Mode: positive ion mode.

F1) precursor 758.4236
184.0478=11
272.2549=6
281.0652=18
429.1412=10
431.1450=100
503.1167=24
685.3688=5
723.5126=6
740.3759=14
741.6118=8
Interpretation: No confident match or formula. tR 19.8 min.

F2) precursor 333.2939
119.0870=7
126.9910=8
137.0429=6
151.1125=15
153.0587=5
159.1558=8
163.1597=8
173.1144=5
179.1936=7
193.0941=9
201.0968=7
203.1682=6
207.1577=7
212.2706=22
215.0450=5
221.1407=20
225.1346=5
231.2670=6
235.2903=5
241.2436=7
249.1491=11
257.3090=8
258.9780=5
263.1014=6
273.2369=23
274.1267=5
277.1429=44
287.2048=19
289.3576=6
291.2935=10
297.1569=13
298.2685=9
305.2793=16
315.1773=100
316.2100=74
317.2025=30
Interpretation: Unassigned. tR 20.5 min.

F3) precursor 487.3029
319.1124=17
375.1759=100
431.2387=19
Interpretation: C29H44O4P+; most likely C29H43O4P as [M+H]+. No structure assigned. Estimated probability 0.93. tR 20.5 min.
Fragment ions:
  431.2387 = C25H36O4P+ loss of C4H8
  375.1759 = C21H28O4P+
  319.1124 = C17H20O4P+
Ranked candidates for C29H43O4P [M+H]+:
  CC(C)(C)c1cc2c(c(C(C)(C)C)c1)OP(=O)(O)Oc1c(cc(C(C)(C)C)cc1C(C)(C)C)C2: 0.53
  CC(C)(C)c1ccc2c(C(C)(C)C)c1Cc1c(C(C)(C)C)ccc(c1C(C)(C)C)OP(=O)(O)O2: 0.04
  COP1(=O)Oc2c(cc(C(C)(C)C)cc2C(C)(C)C)-c2cc(C(C)(C)C)cc(C(C)(C)C)c2O1: 0.04
  CC(C)(C)c1cc2c(c(C(C)(C)C)c1)Cc1c(cc(C(C)(C)C)cc1C(C)(C)C)OP(=O)(O)O2: 0.04
  other: 0.35

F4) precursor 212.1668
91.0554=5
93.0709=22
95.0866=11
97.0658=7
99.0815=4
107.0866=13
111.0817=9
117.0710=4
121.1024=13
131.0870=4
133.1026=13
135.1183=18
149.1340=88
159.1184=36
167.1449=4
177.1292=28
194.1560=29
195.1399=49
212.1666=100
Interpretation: The ion is C12H22NO2+. Estimated probability 0.98. tR 19.1 min.
Fragment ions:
  212.1666 = precursor
  195.1399 = C12H19O2+ loss of NH3
  194.1560 = C12H20NO+ loss of H2O
  177.1292 = C12H17O+ loss of H2O + NH3
  167.1449 = C11H19O+ loss of CH3NO
  159.1184 = C12H15+ loss of 2 H2O + NH3
  149.1340 = C11H17+ loss of CH5NO2
  135.1183 = C10H15+ loss of C2H7NO2
  133.1026 = C10H13+ loss of C2H9NO2
  131.0870 = C10H11+ loss of C2H11NO2
  121.1024 = C9H13+ loss of C3H9NO2
  117.0710 = C9H9+ loss of C3H13NO2
  111.0817 = C7H11O+
  107.0866 = C8H11+
  99.0815 = C6H11O+
  97.0658 = C6H9O+
  95.0866 = C7H11+
  93.0709 = C7H9+
  91.0554 = C7H7+

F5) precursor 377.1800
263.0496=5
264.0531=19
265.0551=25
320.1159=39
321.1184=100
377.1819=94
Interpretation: Unknown. tR 18.6 min.

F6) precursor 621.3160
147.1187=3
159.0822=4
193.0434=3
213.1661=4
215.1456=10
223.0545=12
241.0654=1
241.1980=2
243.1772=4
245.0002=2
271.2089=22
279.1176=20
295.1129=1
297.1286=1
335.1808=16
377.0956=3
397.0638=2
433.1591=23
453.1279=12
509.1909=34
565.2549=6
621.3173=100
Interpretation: C33H51O7P2+; most likely C33H50O7P2 as [M+H]+. No structure assigned. Estimated probability 0.96. tR 18.8 min.
Fragment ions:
  621.3173 = precursor
  565.2549 = C29H43O7P2+ loss of C4H8
  509.1909 = C25H35O7P2+
  453.1279 = C21H27O7P2+
  433.1591 = C19H31O7P2+
  397.0638 = C17H19O7P2+
  377.0956 = C15H23O7P2+
  271.2089 = C19H27O+
  243.1772 = C17H23O+
  241.1980 = C18H25+
  215.1456 = C15H19O+
  213.1661 = C16H21+
  159.0822 = C11H11O+
  147.1187 = C11H15+
Ranked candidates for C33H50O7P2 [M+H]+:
  CC(C)(C)c1ccc(OP2OCC3(CO2)COP(=O)(Oc2ccc(C(C)(C)C)cc2C(C)(C)C)OC3)c(C(C)(C)C)c1: 0.30
  CC(C)(C)c1ccc(OP2(=O)OCC3(CO2)COP(=O)(c2ccc(C(C)(C)C)cc2C(C)(C)C)OC3)c(C(C)(C)C)c1 (in silico): 0.04
  other: 0.66

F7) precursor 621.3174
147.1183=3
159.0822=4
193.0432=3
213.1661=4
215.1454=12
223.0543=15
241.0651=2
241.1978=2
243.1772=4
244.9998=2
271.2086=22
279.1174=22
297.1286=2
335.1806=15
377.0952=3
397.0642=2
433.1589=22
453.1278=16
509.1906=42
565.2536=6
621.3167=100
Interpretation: C33H51O7P2+; most likely C33H50O7P2 as [M+H]+. No structure assigned. Estimated probability 0.96. tR 21.0 min.
Fragment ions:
  621.3167 = precursor
  565.2536 = C29H43O7P2+ loss of C4H8
  509.1906 = C25H35O7P2+
  453.1278 = C21H27O7P2+
  433.1589 = C19H31O7P2+
  397.0642 = C17H19O7P2+
  377.0952 = C15H23O7P2+
  271.2086 = C19H27O+
  243.1772 = C17H23O+
  241.1978 = C18H25+
  215.1454 = C15H19O+
  213.1661 = C16H21+
  159.0822 = C11H11O+
  147.1183 = C11H15+
Ranked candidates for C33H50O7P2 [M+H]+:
  CC(C)(C)c1ccc(OP2OCC3(CO2)COP(=O)(Oc2ccc(C(C)(C)C)cc2C(C)(C)C)OC3)c(C(C)(C)C)c1: 0.30
  CC(C)(C)c1ccc(OP2(=O)OCC3(CO2)COP(=O)(c2ccc(C(C)(C)C)cc2C(C)(C)C)OC3)c(C(C)(C)C)c1 (in silico): 0.04
  other: 0.66

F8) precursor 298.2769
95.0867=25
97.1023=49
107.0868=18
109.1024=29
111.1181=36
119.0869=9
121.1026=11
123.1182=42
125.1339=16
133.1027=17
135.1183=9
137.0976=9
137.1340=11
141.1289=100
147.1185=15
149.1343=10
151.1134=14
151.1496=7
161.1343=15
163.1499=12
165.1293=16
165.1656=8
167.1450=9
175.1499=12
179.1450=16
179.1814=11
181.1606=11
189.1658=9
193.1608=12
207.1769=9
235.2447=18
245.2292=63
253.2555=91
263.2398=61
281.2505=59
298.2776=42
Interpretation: The ion is C18H36NO2+. Estimated probability 0.98. tR 18.1 min.
Fragment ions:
  298.2776 = precursor
  281.2505 = C18H33O2+ loss of NH3
  263.2398 = C18H31O+ loss of H2O + NH3
  253.2555 = C17H33O+ loss of CH3NO
  245.2292 = C18H29+ loss of 2 H2O + NH3
  235.2447 = C17H31+ loss of CH5NO2
  181.1606 = C12H21O+
  179.1814 = C13H23+
  167.1450 = C11H19O+
  165.1656 = C12H21+
  163.1499 = C12H19+
  161.1343 = C12H17+
  151.1496 = C11H19+
  151.1134 = C10H15O+
  149.1343 = C11H17+
  147.1185 = C11H15+
  141.1289 = C9H17O+
  137.1340 = C10H17+
  137.0976 = C9H13O+
  135.1183 = C10H15+
  133.1027 = C10H13+
  125.1339 = C9H17+
  123.1182 = C9H15+
  121.1026 = C9H13+
  119.0869 = C9H11+
  111.1181 = C8H15+
  109.1024 = C8H13+
  107.0868 = C8H11+
  97.1023 = C7H13+
  95.0867 = C7H11+

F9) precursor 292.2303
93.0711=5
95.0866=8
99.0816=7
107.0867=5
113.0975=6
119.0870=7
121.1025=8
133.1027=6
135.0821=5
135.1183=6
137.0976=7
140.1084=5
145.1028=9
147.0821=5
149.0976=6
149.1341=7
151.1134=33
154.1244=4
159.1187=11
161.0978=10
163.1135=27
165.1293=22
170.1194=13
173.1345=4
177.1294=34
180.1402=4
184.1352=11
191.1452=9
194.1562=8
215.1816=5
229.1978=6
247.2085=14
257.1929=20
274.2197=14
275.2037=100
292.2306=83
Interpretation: The ion is C18H30NO2+. Estimated probability 1.00. tR 19.3 min.
Fragment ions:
  292.2306 = precursor
  275.2037 = C18H27O2+ loss of NH3
  274.2197 = C18H28NO+ loss of H2O
  257.1929 = C18H25O+ loss of H2O + NH3
  247.2085 = C17H27O+ loss of CH3NO
  229.1978 = C17H25+ loss of CH5NO2
  215.1816 = C16H23+ loss of C2H7NO2
  194.1562 = C12H20NO+ loss of C6H10O
  191.1452 = C13H19O+
  184.1352 = C10H18NO2+
  180.1402 = C11H18NO+
  177.1294 = C12H17O+
  173.1345 = C13H17+
  170.1194 = C9H16NO2+
  165.1293 = C11H17O+
  163.1135 = C11H15O+
  161.0978 = C11H13O+
  159.1187 = C12H15+
  154.1244 = C9H16NO+
  151.1134 = C10H15O+
  149.1341 = C11H17+
  149.0976 = C10H13O+
  147.0821 = C10H11O+
  145.1028 = C11H13+
  140.1084 = C8H14NO+
  137.0976 = C9H13O+
  135.1183 = C10H15+
  135.0821 = C9H11O+
  133.1027 = C10H13+
  121.1025 = C9H13+
  119.0870 = C9H11+
  113.0975 = C7H13O+
  107.0867 = C8H11+
  99.0816 = C6H11O+
  95.0866 = C7H11+
  93.0711 = C7H9+

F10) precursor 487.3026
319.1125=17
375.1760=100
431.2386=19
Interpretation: C29H44O4P+; most likely C29H43O4P as [M+H]+. No structure assigned. Estimated probability 0.92. tR 19.4 min.
Fragment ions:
  431.2386 = C25H36O4P+ loss of C4H8
  375.1760 = C21H28O4P+
  319.1125 = C17H20O4P+
Ranked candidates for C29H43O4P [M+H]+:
  CC(C)(C)c1cc2c(c(C(C)(C)C)c1)OP(=O)(O)Oc1c(cc(C(C)(C)C)cc1C(C)(C)C)C2: 0.53
  CC(C)(C)c1ccc2c(C(C)(C)C)c1Cc1c(C(C)(C)C)ccc(c1C(C)(C)C)OP(=O)(O)O2: 0.04
  COP1(=O)Oc2c(cc(C(C)(C)C)cc2C(C)(C)C)-c2cc(C(C)(C)C)cc(C(C)(C)C)c2O1: 0.04
  CC(C)(C)c1cc2c(c(C(C)(C)C)c1)Cc1c(cc(C(C)(C)C)cc1C(C)(C)C)OP(=O)(O)O2: 0.04
  other: 0.35

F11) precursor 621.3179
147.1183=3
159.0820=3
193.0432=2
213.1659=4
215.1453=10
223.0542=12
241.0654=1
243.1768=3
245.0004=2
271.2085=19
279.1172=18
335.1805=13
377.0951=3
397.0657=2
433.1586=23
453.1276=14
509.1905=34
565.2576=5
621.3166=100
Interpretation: C33H51O7P2+; most likely C33H50O7P2 as [M+H]+. No structure assigned. Class: Benzene and substituted derivatives. Estimated probability 0.96. tR 19.9 min.
Fragment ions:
  621.3166 = precursor
  565.2576 = C29H43O7P2+ loss of C4H8
  509.1905 = C25H35O7P2+
  453.1276 = C21H27O7P2+
  433.1586 = C19H31O7P2+
  397.0657 = C17H19O7P2+
  377.0951 = C15H23O7P2+
  271.2085 = C19H27O+
  243.1768 = C17H23O+
  215.1453 = C15H19O+
  213.1659 = C16H21+
  159.0820 = C11H11O+
  147.1183 = C11H15+
Ranked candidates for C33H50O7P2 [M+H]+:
  CC(C)(C)c1ccc(OP2OCC3(CO2)COP(=O)(Oc2ccc(C(C)(C)C)cc2C(C)(C)C)OC3)c(C(C)(C)C)c1: 0.30
  CC(C)(C)c1ccc(OP2(=O)OCC3(CO2)COP(=O)(c2ccc(C(C)(C)C)cc2C(C)(C)C)OC3)c(C(C)(C)C)c1 (in silico): 0.04
  other: 0.66

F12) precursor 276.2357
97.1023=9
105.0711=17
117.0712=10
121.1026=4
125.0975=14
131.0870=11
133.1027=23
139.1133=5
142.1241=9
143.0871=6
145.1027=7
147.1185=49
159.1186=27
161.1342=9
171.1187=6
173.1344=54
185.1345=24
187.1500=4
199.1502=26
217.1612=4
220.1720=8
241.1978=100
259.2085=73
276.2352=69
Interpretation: The ion is C18H30NO+. Estimated probability 0.99. tR 16.9 min.
Fragment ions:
  276.2352 = precursor
  259.2085 = C18H27O+ loss of NH3
  241.1978 = C18H25+ loss of H2O + NH3
  220.1720 = C14H22NO+ loss of C4H8
  217.1612 = C15H21O+ loss of C3H9N
  199.1502 = C15H19+ loss of C3H11NO
  187.1500 = C14H19+ loss of C4H11NO
  173.1344 = C13H17+
  161.1342 = C12H17+
  159.1186 = C12H15+
  147.1185 = C11H15+
  145.1027 = C11H13+
  143.0871 = C11H11+
  142.1241 = C8H16NO+
  139.1133 = C9H15O+
  133.1027 = C10H13+
  131.0870 = C10H11+
  125.0975 = C8H13O+
  121.1026 = C9H13+
  117.0712 = C9H9+
  105.0711 = C8H9+
  97.1023 = C7H13+

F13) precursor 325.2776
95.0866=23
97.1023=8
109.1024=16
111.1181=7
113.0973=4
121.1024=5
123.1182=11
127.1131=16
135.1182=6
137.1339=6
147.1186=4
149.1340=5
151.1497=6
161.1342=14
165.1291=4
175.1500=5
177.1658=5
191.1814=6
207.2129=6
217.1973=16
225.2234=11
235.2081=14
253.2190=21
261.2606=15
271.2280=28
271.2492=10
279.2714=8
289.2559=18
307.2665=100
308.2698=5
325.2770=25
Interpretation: Level 3: related to FA 18:2;O, with +C2H4 (+28.0313 Da). Ion C20H37O3+, neutral C20H36O3. The scaffold is a hypothesis. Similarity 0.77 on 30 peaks. tR 20.7 min.
Fragment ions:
  325.2770 = precursor
  307.2665 = C20H35O2+ loss of H2O
  289.2559 = C20H33O+ loss of 2 H2O
  279.2714 = C19H35O+ loss of CH2O2
  261.2606 = C19H33+ loss of CH2O2 + H2O
  191.1814 = C14H23+
  177.1658 = C13H21+
  175.1500 = C13H19+
  165.1291 = C11H17O+
  161.1342 = C12H17+
  151.1497 = C11H19+
  149.1340 = C11H17+
  147.1186 = C11H15+
  137.1339 = C10H17+
  135.1182 = C10H15+
  127.1131 = C8H15O+
  123.1182 = C9H15+
  121.1024 = C9H13+
  111.1181 = C8H15+
  109.1024 = C8H13+
  97.1023 = C7H13+
  95.0866 = C7H11+

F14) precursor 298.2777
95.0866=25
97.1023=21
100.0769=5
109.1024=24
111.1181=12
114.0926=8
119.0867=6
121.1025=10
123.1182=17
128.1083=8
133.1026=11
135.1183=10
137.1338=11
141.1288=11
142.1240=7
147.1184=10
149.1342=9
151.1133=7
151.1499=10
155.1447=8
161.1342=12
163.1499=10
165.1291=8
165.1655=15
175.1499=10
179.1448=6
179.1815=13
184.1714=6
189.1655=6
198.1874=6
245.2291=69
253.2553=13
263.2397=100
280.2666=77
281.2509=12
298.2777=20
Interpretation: Level 3: related to FA 18:2, with +H3N (+17.0265 Da). That gives C18H36NO2+. The scaffold is a hypothesis. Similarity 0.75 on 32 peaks. tR 20.6 min.
Fragment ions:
  298.2777 = precursor
  281.2509 = C18H33O2+ loss of NH3
  280.2666 = C18H34NO+ loss of H2O
  263.2397 = C18H31O+ loss of H2O + NH3
  245.2291 = C18H29+ loss of 2 H2O + NH3
  198.1874 = C12H24NO+
  184.1714 = C11H22NO+
  179.1815 = C13H23+
  165.1655 = C12H21+
  163.1499 = C12H19+
  161.1342 = C12H17+
  151.1499 = C11H19+
  151.1133 = C10H15O+
  149.1342 = C11H17+
  147.1184 = C11H15+
  142.1240 = C8H16NO+
  137.1338 = C10H17+
  135.1183 = C10H15+
  133.1026 = C10H13+
  128.1083 = C7H14NO+
  123.1182 = C9H15+
  121.1025 = C9H13+
  119.0867 = C9H11+
  111.1181 = C8H15+
  109.1024 = C8H13+
  97.1023 = C7H13+
  95.0866 = C7H11+

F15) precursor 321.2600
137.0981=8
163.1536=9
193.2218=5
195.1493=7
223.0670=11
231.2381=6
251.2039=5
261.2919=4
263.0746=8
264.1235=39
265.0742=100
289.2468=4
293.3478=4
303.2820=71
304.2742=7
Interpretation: Unknown. tR 19.7 min.

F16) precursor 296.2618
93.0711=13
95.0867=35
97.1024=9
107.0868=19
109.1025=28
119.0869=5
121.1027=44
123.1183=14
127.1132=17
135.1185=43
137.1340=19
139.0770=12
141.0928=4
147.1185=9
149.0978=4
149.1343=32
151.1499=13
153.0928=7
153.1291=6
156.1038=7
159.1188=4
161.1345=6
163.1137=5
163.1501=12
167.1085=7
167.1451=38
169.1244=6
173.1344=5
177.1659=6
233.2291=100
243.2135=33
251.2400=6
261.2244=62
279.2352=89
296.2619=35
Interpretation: The ion is C18H34NO2+. Estimated probability 1.00. tR 16.6 min.
Fragment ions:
  296.2619 = precursor
  279.2352 = C18H31O2+ loss of NH3
  261.2244 = C18H29O+ loss of H2O + NH3
  251.2400 = C17H31O+ loss of CH3NO
  243.2135 = C18H27+ loss of 2 H2O + NH3
  233.2291 = C17H29+ loss of CH5NO2
  177.1659 = C13H21+
  169.1244 = C10H17O2+
  167.1451 = C11H19O+
  167.1085 = C10H15O2+
  163.1501 = C12H19+
  161.1345 = C12H17+
  159.1188 = C12H15+
  156.1038 = C8H14NO2+
  153.1291 = C10H17O+
  153.0928 = C9H13O2+
  151.1499 = C11H19+
  149.1343 = C11H17+
  149.0978 = C10H13O+
  147.1185 = C11H15+
  141.0928 = C8H13O2+
  139.0770 = C8H11O2+
  137.1340 = C10H17+
  135.1185 = C10H15+
  127.1132 = C8H15O+
  123.1183 = C9H15+
  121.1027 = C9H13+
  119.0869 = C9H11+
  109.1025 = C8H13+
  107.0868 = C8H11+
  97.1024 = C7H13+
  95.0867 = C7H11+
  93.0711 = C7H9+

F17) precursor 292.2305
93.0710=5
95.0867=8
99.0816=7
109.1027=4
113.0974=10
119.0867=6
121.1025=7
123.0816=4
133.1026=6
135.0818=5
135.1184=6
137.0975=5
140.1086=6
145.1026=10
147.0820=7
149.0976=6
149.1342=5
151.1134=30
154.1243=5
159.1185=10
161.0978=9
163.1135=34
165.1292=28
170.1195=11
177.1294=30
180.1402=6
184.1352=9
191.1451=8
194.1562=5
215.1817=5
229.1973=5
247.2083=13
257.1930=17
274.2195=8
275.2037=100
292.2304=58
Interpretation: The ion is C18H30NO2+. Estimated probability 1.00. tR 20.3 min.
Fragment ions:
  292.2304 = precursor
  275.2037 = C18H27O2+ loss of NH3
  274.2195 = C18H28NO+ loss of H2O
  257.1930 = C18H25O+ loss of H2O + NH3
  247.2083 = C17H27O+ loss of CH3NO
  229.1973 = C17H25+ loss of CH5NO2
  215.1817 = C16H23+ loss of C2H7NO2
  194.1562 = C12H20NO+ loss of C6H10O
  191.1451 = C13H19O+
  184.1352 = C10H18NO2+
  180.1402 = C11H18NO+
  177.1294 = C12H17O+
  170.1195 = C9H16NO2+
  165.1292 = C11H17O+
  163.1135 = C11H15O+
  161.0978 = C11H13O+
  159.1185 = C12H15+
  154.1243 = C9H16NO+
  151.1134 = C10H15O+
  149.1342 = C11H17+
  149.0976 = C10H13O+
  147.0820 = C10H11O+
  145.1026 = C11H13+
  140.1086 = C8H14NO+
  137.0975 = C9H13O+
  135.1184 = C10H15+
  135.0818 = C9H11O+
  133.1026 = C10H13+
  123.0816 = C8H11O+
  121.1025 = C9H13+
  119.0867 = C9H11+
  113.0974 = C7H13O+
  109.1027 = C8H13+
  99.0816 = C6H11O+
  95.0867 = C7H11+
  93.0710 = C7H9+

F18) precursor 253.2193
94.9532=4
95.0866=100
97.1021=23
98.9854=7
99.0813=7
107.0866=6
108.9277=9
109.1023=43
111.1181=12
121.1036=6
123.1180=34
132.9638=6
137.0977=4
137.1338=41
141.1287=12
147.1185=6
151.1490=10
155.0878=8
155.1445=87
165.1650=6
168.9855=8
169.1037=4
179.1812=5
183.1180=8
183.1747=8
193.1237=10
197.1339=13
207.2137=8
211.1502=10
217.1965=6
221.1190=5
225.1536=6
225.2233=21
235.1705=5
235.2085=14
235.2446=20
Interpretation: The ion is C16H29O2+. Estimated probability 0.99. tR 16.5 min.
Fragment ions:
  235.2085 = C16H27O+ loss of H2O
  225.2233 = C15H29O+ loss of CO
  217.1965 = C16H25+ loss of 2 H2O
  207.2137 = C15H27+ loss of CH2O2
  183.1747 = C12H23O+ loss of C4H6O
  179.1812 = C13H23+ loss of C3H6O2
  165.1650 = C12H21+ loss of C4H8O2
  155.1445 = C10H19O+ loss of C6H10O
  151.1490 = C11H19+
  141.1287 = C9H17O+
  137.1338 = C10H17+
  137.0977 = C9H13O+
  123.1180 = C9H15+
  121.1036 = C9H13+
  111.1181 = C8H15+
  109.1023 = C8H13+
  107.0866 = C8H11+
  99.0813 = C6H11O+
  97.1021 = C7H13+
  95.0866 = C7H11+

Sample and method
Sample origin: Mus musculus
Acquired on: LTQ Orbitrap Velos
Preparation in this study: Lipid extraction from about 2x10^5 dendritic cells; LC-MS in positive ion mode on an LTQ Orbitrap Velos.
Sample metadata: treatment: West Nile virus wild type (WNV-NY); method: lipidomics, positive mode, LTQ Orbitrap Velos; time: 12 h; material: dendritic cells
Project: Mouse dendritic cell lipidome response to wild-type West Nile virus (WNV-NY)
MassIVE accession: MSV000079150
